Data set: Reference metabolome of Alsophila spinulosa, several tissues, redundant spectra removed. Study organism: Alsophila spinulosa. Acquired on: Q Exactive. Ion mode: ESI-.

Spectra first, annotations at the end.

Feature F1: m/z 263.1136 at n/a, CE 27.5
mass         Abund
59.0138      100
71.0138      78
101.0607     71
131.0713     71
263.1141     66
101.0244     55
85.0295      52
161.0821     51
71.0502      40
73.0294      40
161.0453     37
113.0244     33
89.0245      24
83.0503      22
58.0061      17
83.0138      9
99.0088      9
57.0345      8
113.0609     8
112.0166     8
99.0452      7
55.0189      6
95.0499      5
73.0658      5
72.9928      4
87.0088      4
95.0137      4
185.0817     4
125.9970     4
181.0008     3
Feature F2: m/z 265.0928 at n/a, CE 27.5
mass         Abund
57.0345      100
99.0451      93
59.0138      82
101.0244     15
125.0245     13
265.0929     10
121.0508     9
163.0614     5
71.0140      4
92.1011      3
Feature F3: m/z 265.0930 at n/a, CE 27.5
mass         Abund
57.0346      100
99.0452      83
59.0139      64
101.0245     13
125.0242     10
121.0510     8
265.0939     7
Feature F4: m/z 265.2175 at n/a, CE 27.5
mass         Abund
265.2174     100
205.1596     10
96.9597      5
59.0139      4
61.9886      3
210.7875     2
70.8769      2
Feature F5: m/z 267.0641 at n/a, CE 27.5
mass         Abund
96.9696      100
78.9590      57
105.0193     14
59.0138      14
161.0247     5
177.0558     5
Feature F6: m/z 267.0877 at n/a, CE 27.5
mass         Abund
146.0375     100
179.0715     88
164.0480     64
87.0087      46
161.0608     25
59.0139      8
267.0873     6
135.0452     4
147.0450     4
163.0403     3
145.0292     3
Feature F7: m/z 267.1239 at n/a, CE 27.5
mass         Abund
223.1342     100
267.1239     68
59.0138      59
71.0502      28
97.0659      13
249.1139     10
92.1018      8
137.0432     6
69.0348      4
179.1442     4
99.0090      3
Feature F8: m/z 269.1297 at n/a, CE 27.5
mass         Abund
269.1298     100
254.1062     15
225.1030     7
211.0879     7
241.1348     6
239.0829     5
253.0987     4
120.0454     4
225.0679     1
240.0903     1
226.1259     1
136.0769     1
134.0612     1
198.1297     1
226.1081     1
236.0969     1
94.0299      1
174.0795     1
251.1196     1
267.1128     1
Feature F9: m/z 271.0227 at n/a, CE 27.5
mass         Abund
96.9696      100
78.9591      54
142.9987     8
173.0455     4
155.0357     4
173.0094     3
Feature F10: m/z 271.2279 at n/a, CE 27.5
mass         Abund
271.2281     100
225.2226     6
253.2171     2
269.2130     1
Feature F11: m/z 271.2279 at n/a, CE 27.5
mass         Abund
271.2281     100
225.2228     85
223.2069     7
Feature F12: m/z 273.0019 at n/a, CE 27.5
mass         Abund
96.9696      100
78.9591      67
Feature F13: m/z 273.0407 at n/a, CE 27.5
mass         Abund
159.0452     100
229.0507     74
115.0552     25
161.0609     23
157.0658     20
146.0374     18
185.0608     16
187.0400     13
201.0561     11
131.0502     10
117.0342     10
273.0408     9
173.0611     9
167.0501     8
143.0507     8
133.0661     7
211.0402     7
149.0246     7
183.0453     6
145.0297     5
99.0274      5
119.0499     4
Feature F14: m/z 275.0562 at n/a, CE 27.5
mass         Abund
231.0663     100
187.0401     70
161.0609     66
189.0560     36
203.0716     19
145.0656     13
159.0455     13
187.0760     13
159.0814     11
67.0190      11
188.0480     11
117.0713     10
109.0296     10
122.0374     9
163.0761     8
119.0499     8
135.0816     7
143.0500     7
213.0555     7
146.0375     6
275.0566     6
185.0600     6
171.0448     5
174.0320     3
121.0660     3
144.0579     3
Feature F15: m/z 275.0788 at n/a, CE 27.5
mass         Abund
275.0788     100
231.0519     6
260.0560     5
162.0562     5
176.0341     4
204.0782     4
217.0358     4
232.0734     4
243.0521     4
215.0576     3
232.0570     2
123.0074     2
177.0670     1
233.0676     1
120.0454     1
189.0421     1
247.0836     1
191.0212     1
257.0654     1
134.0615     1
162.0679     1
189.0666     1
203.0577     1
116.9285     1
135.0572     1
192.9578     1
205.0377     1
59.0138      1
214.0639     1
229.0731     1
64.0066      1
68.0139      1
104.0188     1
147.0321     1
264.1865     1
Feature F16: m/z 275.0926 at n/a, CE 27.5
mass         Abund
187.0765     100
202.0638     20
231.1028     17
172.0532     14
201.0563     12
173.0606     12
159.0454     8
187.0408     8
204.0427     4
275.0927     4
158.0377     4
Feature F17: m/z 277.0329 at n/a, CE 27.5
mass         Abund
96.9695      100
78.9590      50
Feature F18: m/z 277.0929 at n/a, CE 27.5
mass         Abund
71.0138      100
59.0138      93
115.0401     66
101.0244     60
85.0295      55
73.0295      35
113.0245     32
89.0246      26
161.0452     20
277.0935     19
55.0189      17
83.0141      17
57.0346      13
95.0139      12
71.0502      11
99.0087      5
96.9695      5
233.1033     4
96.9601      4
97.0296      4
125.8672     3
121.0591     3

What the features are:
F1 (263.1136): Likely formula C11H20O7 ([M-H]-, ion C11H19O7-).
Peaks: 263.1141 C11H19O7- (precursor) | 161.0821 C7H13O4- (loss of C4H6O3) | 161.0453 C6H9O5- (loss of C5H10O2) | 131.0713 C6H11O3- (loss of C5H8O4) | 113.0609 C6H9O2- (loss of C5H10O5) | 113.0244 C5H5O3- (loss of C6H14O4) | 101.0607 C5H9O2- (loss of C6H10O5) | 101.0244 C4H5O3- (loss of C7H14O4) | 99.0452 C5H7O2- (loss of C6H12O5) | 99.0088 C4H3O3- (loss of C7H16O4) | 95.0499 C6H7O- (loss of C5H12O6) | 95.0137 C5H3O2- (loss of C6H16O5) | 89.0245 C3H5O3- (loss of C8H14O4) | 87.0088 C3H3O3- (loss of C8H16O4) | 85.0295 C4H5O2- (loss of C7H14O5) | 83.0503 C5H7O- (loss of C6H12O6) | 83.0138 C4H3O2- (loss of C7H16O5) | 73.0658 C4H9O- (loss of C7H10O6) | 73.0294 C3H5O2- (loss of C8H14O5) | 72.9928 C2HO3- (loss of C9H18O4) | 71.0502 C4H7O- (loss of C7H12O6) | 71.0138 C3H3O2- (loss of C8H16O5) | 59.0138 C2H3O2- | 57.0345 C3H5O- | 55.0189 C3H3O-
F2 (265.0928): Likely formula C10H18O8 ([M-H]-, ion C10H17O8-).
Peaks: 265.0929 C10H17O8- (precursor) | 163.0614 C6H11O5- (loss of C4H6O3) | 125.0245 C6H5O3- (loss of C4H12O5) | 121.0508 C4H9O4- (loss of C6H8O4) | 101.0244 C4H5O3- (loss of C6H12O5) | 99.0451 C5H7O2- (loss of C5H10O6) | 71.0140 C3H3O2- (loss of C7H14O6) | 59.0138 C2H3O2- | 57.0345 C3H5O-
Structure candidates for C10H18O8 [M-H]-, most likely first: CC(O)(CC(=O)O)CC(=O)OCC(O)C(O)CO (in silico): 0.16 | not listed: 0.84
F3 (265.0930): Likely formula C10H18O8 ([M-H]-, ion C10H17O8-). Likely class: Fatty Acyls.
Peaks: 265.0939 C10H17O8- (precursor) | 125.0242 C6H5O3- (loss of C4H12O5) | 121.0510 C4H9O4- (loss of C6H8O4) | 101.0245 C4H5O3- (loss of C6H12O5) | 99.0452 C5H7O2- (loss of C5H10O6) | 59.0139 C2H3O2- | 57.0346 C3H5O-
Structure candidates for C10H18O8 [M-H]-, most likely first: CC(O)(CC(=O)O)CC(=O)OCC(O)C(O)CO (in silico): 0.16 | not listed: 0.84
F4 (265.2175): Ion formula C17H29O2-; adduct and structure open.
Peaks: 265.2174 C17H29O2- (precursor) | 205.1596 C14H21O- (loss of C3H8O) | 59.0139 C2H3O2-
F5 (267.0641): Likely formula C9H17O7P ([M-H]-, ion C9H16O7P-). Estimated probability 0.97.
Peaks: 161.0247 C9H5O3- (loss of H11O4P) | 105.0193 C3H5O4- (loss of C6H11O3P) | 96.9696 H2O4P- (loss of C9H14O3) | 78.9590 O3P- (loss of C9H16O4) | 59.0138 C2H3O2-
F6 (267.0877): Likely formula C13H16O6 ([M-H]-, ion C13H15O6-).
Peaks: 267.0873 C13H15O6- (precursor) | 179.0715 C10H11O3- (loss of C3H4O3) | 164.0480 C9H8O3-• | 161.0608 C10H9O2- (loss of C3H6O4) | 146.0375 C9H6O2-• | 135.0452 C8H7O2- (loss of C5H8O4) | 87.0087 C3H3O3- (loss of C10H12O3) | 59.0139 C2H3O2-
Structure candidates for C13H16O6 [M-H]-, most likely first: COc1cc(C=CCO)ccc1OC(CO)C(=O)O (in silico): 0.14 | not listed: 0.86
F7 (267.1239): Likely formula C14H20O5 ([M-H]-, ion C14H19O5-). Estimated probability 0.97.
Peaks: 267.1239 C14H19O5- (precursor) | 249.1139 C14H17O4- (loss of H2O) | 223.1342 C13H19O3- (loss of CO2) | 97.0659 C6H9O- (loss of C8H10O4) | 71.0502 C4H7O- (loss of C10H12O4) | 59.0138 C2H3O2-
F8 (269.1297): Likely formula C16H18N2O2 ([M-H]-, ion C16H17N2O2-).
Peaks: 269.1298 C16H17N2O2- (precursor) | 254.1062 C15H14N2O2-• | 253.0987 C15H13N2O2- (loss of CH4) | 241.1348 C15H17N2O- (loss of CO) | 239.0829 C14H11N2O2- (loss of C2H6) | 225.1030 C14H13N2O- (loss of C2H4O) | 225.0679 C13H9N2O2- (loss of C3H8) | 211.0879 C13H11N2O- (loss of C3H6O) | 198.1297 C14H16N- (loss of C2HNO2) | 136.0769 C8H10NO- (loss of C8H7NO) | 134.0612 C8H8NO- (loss of C8H9NO) | 120.0454 C7H6NO- (loss of C9H11NO)
F9 (271.0227): Likely formula C7H13O9P ([M-H]-, ion C7H12O9P-).
Peaks: 173.0455 C7H9O5- (loss of H3PO4) | 142.9987 C5H3O5- (loss of C2H9O4P) | 96.9696 H2O4P- (loss of C7H10O5) | 78.9591 O3P- (loss of C7H12O6)
Structure candidates for C7H13O9P [M-H]-, most likely first: O=C(O)C1(O)CC(O)C(O)C(OP(=O)(O)O)C1: 0.21 | not listed: 0.79
F10 (271.2279): Ion formula C16H31O3-; adduct and structure open. Likely class: Fatty Acyls.
Peaks: 271.2281 C16H31O3- (precursor) | 253.2171 C16H29O2- (loss of H2O) | 225.2226 C15H29O- (loss of CH2O2)
F11 (271.2279): Ion formula C16H31O3-; adduct and structure open. Likely class: Fatty Acyls.
Peaks: 271.2281 C16H31O3- (precursor) | 225.2228 C15H29O- (loss of CH2O2) | 223.2069 C15H27O- (loss of CH4O2)
F12 (273.0019): Likely formula C6H11O10P ([M-H]-, ion C6H10O10P-). Likely class: Organooxygen compounds.
Peaks: 96.9696 H2O4P- (loss of C6H8O6) | 78.9591 O3P- (loss of C6H10O7)
Structure candidates for C6H11O10P [M-H]-, most likely first: glucuronic acid 1-phosphate, O=C(O)C1OC(OP(=O)(O)O)C(O)C(O)C1O: 0.12 | 6-phospho-2-dehydro-gluconate, O=C(O)C(=O)C(O)C(O)C(O)COP(=O)(O)O: 0.10 | 2,3,4-trihydroxy-6-oxo-5-phosphonooxyhexanoic acid, O=CC(OP(=O)(O)O)C(O)C(O)C(O)C(=O)O: 0.06 | 4,5,6-trihydroxy-2-oxo-3-phosphonooxyhexanoic acid, O=C(O)C(=O)C(OP(=O)(O)O)C(O)C(O)CO: 0.04 | not listed: 0.68
F13 (273.0407): Likely formula C14H10O6 ([M-H]-, ion C14H9O6-).
Peaks: 273.0408 C14H9O6- (precursor) | 229.0507 C13H9O4- (loss of CO2) | 211.0402 C13H7O3- (loss of CH2O3) | 201.0561 C12H9O3- (loss of C2O3) | 187.0400 C11H7O3- (loss of C3H2O3) | 185.0608 C12H9O2- (loss of C2O4) | 183.0453 C12H7O2- (loss of C2H2O4) | 173.0611 C11H9O2- (loss of C3O4) | 167.0501 C12H7O- (loss of C2H2O5) | 159.0452 C10H7O2- (loss of C4H2O4) | 157.0658 C11H9O- (loss of C3O5) | 149.0246 C8H5O3- (loss of C6H4O3) | 146.0374 C9H6O2-• | 145.0297 C9H5O2- (loss of C5H4O4) | 143.0507 C10H7O- (loss of C4H2O5) | 117.0342 C8H5O- (loss of C6H4O5)
F14 (275.0562): Likely formula C14H12O6 ([M-H]-, ion C14H11O6-). Estimated probability 0.97.
Peaks: 275.0566 C14H11O6- (precursor) | 231.0663 C13H11O4- (loss of CO2) | 213.0555 C13H9O3- (loss of CH2O3) | 203.0716 C12H11O3- (loss of C2O3) | 189.0560 C11H9O3- (loss of C3H2O3) | 188.0480 C11H8O3-• | 187.0760 C12H11O2- (loss of C2O4) | 187.0401 C11H7O3- (loss of C3H4O3) | 185.0600 C12H9O2- (loss of C2H2O4) | 171.0448 C11H7O2- (loss of C3H4O4) | 161.0609 C10H9O2- (loss of C4H2O4) | 159.0814 C11H11O- (loss of C3O5) | 159.0455 C10H7O2- (loss of C4H4O4) | 145.0656 C10H9O- (loss of C4H2O5) | 143.0500 C10H7O- (loss of C4H4O5) | 119.0499 C8H7O- (loss of C6H4O5) | 109.0296 C6H5O2- (loss of C8H6O4) | 67.0190 C4H3O-
F15 (275.0788): Ion formula C12H11N4O4-; adduct and structure open. Estimated probability 1.00.
Peaks: 275.0788 C12H11N4O4- (precursor) | 260.0560 C11H8N4O4-• | 247.0836 C11H11N4O3- (loss of CO) | 243.0521 C11H7N4O3- (loss of CH4O) | 233.0676 C10H9N4O3- (loss of C2H2O) | 232.0734 C11H10N3O3- (loss of HNCO) | 231.0519 C10H7N4O3- (loss of C2H4O) | 229.0731 C11H9N4O2- (loss of CH2O2) | 215.0576 C10H7N4O2- (loss of C2H4O2) | 205.0377 C8H5N4O3- (loss of C4H6O) | 204.0782 C10H10N3O2- (loss of C2HNO2) | 203.0577 C9H7N4O2- (loss of C3H4O2) | 189.0666 C10H9N2O2- (loss of C2H2N2O2) | 189.0421 C8H5N4O2- (loss of C4H6O2) | 177.0670 C9H9N2O2- (loss of C3H2N2O2) | 176.0341 C7H4N4O2-• | 162.0679 C8H8N3O- (loss of C4H3NO3) | 162.0562 C9H8NO2- (loss of C3H3N3O2) | 135.0572 C7H7N2O- (loss of C5H4N2O3) | 134.0615 C8H8NO- (loss of C4H3N3O3) | 123.0074 C4HN3O2-• | 120.0454 C7H6NO- (loss of C5H5N3O3) | 68.0139 C3H2NO- | 59.0138 C2H3O2-
F16 (275.0926): Ion formula C15H15O5-; adduct and structure open. Estimated probability 1.00.
Peaks: 275.0927 C15H15O5- (precursor) | 231.1028 C14H15O3- (loss of CO2) | 202.0638 C12H10O3-• | 201.0563 C12H9O3- (loss of C3H6O2) | 187.0765 C12H11O2- (loss of C3H4O3) | 187.0408 C11H7O3- (loss of C4H8O2) | 173.0606 C11H9O2- (loss of C4H6O3) | 172.0532 C11H8O2-• | 159.0454 C10H7O2- (loss of C5H8O3)
F17 (277.0329): Ion formula C6H14O10P-; adduct and structure open. Likely class: Organic phosphoric acids and derivatives. Estimated probability 1.00.
Peaks: 96.9695 H2O4P- (loss of C6H12O6) | 78.9590 O3P- (loss of C6H14O7)
Structure candidates, most likely first: Xylitol 5-phosphate, O=P(O)(O)OCC(O)C(O)C(O)CO as [M+HCOO]-: 0.30 | O=P(O)(O)OC(O)C(O)C(O)C(O)C(O)CO as [M-H]-: 0.19 | O=P(O)(O)OCC(O)C(O)C(O)C(O)C(O)O as [M-H]- (in silico): 0.03 | not listed: 0.48
F18 (277.0929): Ion formula C11H17O8-; adduct and structure open.
Peaks: 277.0935 C11H17O8- (precursor) | 233.1033 C10H17O6- (loss of CO2) | 161.0452 C6H9O5- (loss of C5H8O3) | 115.0401 C5H7O3- (loss of C6H10O5) | 113.0245 C5H5O3- (loss of C6H12O5) | 101.0244 C4H5O3- (loss of C7H12O5) | 99.0087 C4H3O3- (loss of C7H14O5) | 95.0139 C5H3O2- (loss of C6H14O6) | 89.0246 C3H5O3- (loss of C8H12O5) | 85.0295 C4H5O2- (loss of C7H12O6) | 83.0141 C4H3O2- (loss of C7H14O6) | 73.0295 C3H5O2- | 71.0502 C4H7O- | 71.0138 C3H3O2- | 59.0138 C2H3O2- | 57.0346 C3H5O- | 55.0189 C3H3O-
